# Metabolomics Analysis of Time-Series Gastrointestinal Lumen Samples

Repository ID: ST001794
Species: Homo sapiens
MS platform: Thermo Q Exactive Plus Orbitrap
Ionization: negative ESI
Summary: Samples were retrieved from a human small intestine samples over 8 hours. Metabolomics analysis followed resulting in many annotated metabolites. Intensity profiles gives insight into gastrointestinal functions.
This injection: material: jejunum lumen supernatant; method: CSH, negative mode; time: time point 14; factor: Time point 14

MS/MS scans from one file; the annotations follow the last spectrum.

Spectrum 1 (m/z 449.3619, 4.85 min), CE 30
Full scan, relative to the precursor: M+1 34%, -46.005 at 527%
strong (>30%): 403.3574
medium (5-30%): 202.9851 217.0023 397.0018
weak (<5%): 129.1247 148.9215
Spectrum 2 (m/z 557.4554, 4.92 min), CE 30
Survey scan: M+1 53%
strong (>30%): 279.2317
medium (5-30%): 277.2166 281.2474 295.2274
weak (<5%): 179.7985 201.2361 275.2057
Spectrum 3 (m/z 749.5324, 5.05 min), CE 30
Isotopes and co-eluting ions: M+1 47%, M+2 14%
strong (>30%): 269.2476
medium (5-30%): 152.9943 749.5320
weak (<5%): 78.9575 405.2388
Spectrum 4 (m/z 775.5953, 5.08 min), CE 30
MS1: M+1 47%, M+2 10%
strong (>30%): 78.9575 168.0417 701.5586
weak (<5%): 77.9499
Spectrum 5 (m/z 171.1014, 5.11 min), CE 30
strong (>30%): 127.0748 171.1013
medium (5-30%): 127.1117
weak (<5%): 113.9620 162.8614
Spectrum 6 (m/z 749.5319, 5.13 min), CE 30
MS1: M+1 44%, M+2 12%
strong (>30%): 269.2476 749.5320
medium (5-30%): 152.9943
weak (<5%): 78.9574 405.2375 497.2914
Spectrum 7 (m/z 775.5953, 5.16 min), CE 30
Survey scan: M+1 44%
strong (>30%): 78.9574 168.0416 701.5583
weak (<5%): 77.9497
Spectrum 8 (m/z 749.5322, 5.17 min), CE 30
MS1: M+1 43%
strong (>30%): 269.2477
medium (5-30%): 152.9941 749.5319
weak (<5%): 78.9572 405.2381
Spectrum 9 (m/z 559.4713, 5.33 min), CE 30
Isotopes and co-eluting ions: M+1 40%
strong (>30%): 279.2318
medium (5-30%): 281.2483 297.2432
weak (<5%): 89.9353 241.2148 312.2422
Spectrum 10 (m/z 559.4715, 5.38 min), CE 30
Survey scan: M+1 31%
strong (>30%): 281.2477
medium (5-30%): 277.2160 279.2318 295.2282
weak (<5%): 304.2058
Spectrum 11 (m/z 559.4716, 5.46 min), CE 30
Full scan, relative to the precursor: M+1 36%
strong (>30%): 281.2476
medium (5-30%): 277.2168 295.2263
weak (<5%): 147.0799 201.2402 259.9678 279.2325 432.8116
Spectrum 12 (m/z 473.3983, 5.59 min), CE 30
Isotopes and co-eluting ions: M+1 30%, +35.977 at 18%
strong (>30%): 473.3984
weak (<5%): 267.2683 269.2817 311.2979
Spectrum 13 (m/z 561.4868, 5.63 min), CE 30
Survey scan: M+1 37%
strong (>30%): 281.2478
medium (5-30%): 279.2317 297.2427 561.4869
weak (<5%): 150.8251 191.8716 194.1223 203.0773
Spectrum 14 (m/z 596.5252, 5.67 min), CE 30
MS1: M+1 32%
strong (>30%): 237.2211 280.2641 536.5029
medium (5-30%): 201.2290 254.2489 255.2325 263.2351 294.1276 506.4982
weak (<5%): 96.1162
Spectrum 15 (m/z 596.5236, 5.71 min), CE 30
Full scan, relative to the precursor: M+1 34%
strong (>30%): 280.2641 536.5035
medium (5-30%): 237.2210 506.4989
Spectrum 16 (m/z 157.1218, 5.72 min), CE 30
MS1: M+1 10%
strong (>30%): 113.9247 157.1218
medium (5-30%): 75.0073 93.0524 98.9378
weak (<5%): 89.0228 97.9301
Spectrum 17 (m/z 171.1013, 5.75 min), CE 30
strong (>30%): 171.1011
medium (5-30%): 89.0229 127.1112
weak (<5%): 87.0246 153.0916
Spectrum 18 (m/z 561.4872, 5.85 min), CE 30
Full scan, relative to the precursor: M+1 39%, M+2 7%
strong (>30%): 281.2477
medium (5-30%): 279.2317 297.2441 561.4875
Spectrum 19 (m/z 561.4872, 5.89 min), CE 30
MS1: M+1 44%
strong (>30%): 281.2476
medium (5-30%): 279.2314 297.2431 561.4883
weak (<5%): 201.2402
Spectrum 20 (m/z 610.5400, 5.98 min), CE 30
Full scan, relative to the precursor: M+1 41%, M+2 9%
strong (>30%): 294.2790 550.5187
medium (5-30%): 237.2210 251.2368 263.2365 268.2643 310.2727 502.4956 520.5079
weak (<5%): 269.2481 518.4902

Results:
1 (449.3619): Composition C28H49O4-; not identified further.
Fragment ions: 403.3574: C27H47O2-
2 (557.4554): Composition C36H61O4-; not identified further. Likely class: Fatty Acyls.
Fragment ions: 277.2166: C18H29O2-; 279.2317: C18H31O2-; 281.2474: C18H33O2-; 295.2274: C18H31O3-
3 (749.5324): Level 3: PG 17:0_17:0 | C40H79O10P | [M-H]-.
Fragment ions: 152.9943: C3H6O5P-; 269.2476: C17H33O2-; 749.5320: C40H78O10P- (precursor)
4 (775.5953): C42H84N2O8P-; most likely C40H81N2O6P as [M+CH3COO]-. No structure assigned.
Fragment ions: 78.9575: O3P-; 168.0417: C4H11NO4P-; 701.5586: C39H78N2O6P-
5 (171.1014): Composition C9H15O3-; not identified further.
Fragment ions: 127.0748: C7H11O2-; 127.1117: C8H15O-; 171.1013: C9H15O3- (precursor)
6 (749.5319): Fragments are those of a phosphatidylglycerol (or its isomer BMP). Mass fits PG 17:0_17:0, C40H79O10P, as [M-H]-.
Fragment ions: 152.9943: C3H6O5P-; 269.2476: C17H33O2-; 749.5320: C40H78O10P- (precursor)
7 (775.5953): C42H84N2O8P-; most likely C40H81N2O6P as [M+CH3COO]-. No structure assigned. Likely class: Sphingolipids.
Fragment ions: 168.0416: C4H11NO4P-; 701.5583: C39H78N2O6P-
8 (749.5322): PG 17:0_17:0, C40H79O10P, [M-H]-; phosphatidylglycerol (or its isomer BMP) by its class-specific fragments.
Fragment ions: 152.9941: C3H6O5P-; 269.2477: C17H33O2-; 749.5319: C40H78O10P- (precursor)
9 (559.4713): Composition C36H63O4-; not identified further.
Fragment ions: 279.2318: C18H31O2-; 281.2483: C18H33O2-
10 (559.4715): Composition C36H63O4-; not identified further.
Fragment ions: 277.2160: C18H29O2-; 279.2318: C18H31O2-; 281.2477: C18H33O2-
11 (559.4716): Composition C36H63O4-; not identified further. Likely class: Fatty Acyls.
Fragment ions: 277.2168: C18H29O2-; 281.2476: C18H33O2-; 295.2263: C18H31O3-
12 (473.3983): C31H53O3-; most likely C31H54O3 as [M-H]-. No structure assigned.
Ranked candidates for C31H54O3 [M-H]-: octadecyl 3-(3-tert-butyl-4-hydroxyphenyl)propanoate, CCCCCCCCCCCCCCCCCCOC(=O)CCc1ccc(O)c(C(C)(C)C)c1 (13%); other (87%)
Fragment ions: 267.2683: C18H35O-; 269.2817: C18H37O-; 473.3984: C31H53O3- (precursor)
13 (561.4868): Composition C36H65O4-; not identified further. Likely class: Fatty Acyls.
Fragment ions: 279.2317: C18H31O2-; 281.2478: C18H33O2-; 297.2427: C18H33O3-; 561.4869: C36H65O4- (precursor)
14 (596.5252): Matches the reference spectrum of Cer 34:1;O2: C34H67NO3, ion [M+CH3COO]-. Sum composition; the individual chains are not resolved. Compound class: ceramide.
Fragment ions: 237.2211: C16H29O-; 255.2325: C16H31O2-; 263.2351: C18H31O-; 280.2641: C18H34NO-; 536.5029: C34H66NO3-
15 (596.5236): Composition C36H70NO5-; not identified further. Likely class: Sphingolipids.
Fragment ions: 237.2210: C16H29O-; 280.2641: C18H34NO-; 536.5035: C34H66NO3-
16 (157.1218): Not annotated.
17 (171.1013): Composition C9H15O3-; not identified further.
Fragment ions: 89.0229: C3H5O3-; 127.1112: C8H15O-; 153.0916: C9H13O2-; 171.1011: C9H15O3- (precursor)
18 (561.4872): Composition C36H65O4-; not identified further. Likely class: Fatty Acyls.
Fragment ions: 279.2317: C18H31O2-; 281.2477: C18H33O2-; 561.4875: C36H65O4- (precursor)
19 (561.4872): Composition C36H65O4-; not identified further. Likely class: Fatty Acyls.
Fragment ions: 279.2314: C18H31O2-; 281.2476: C18H33O2-; 297.2431: C18H33O3-; 561.4883: C36H65O4- (precursor)
20 (610.5400): Cer 35:1;O2, C35H69NO3, [M+CH3COO]- (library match). Compound class: ceramide.
Fragment ions: 237.2210: C16H29O-; 251.2368: C17H31O-; 263.2365: C18H31O-; 269.2481: C17H33O2-; 294.2790: C19H36NO-; 518.4902: C34H64NO2-; 550.5187: C35H68NO3-
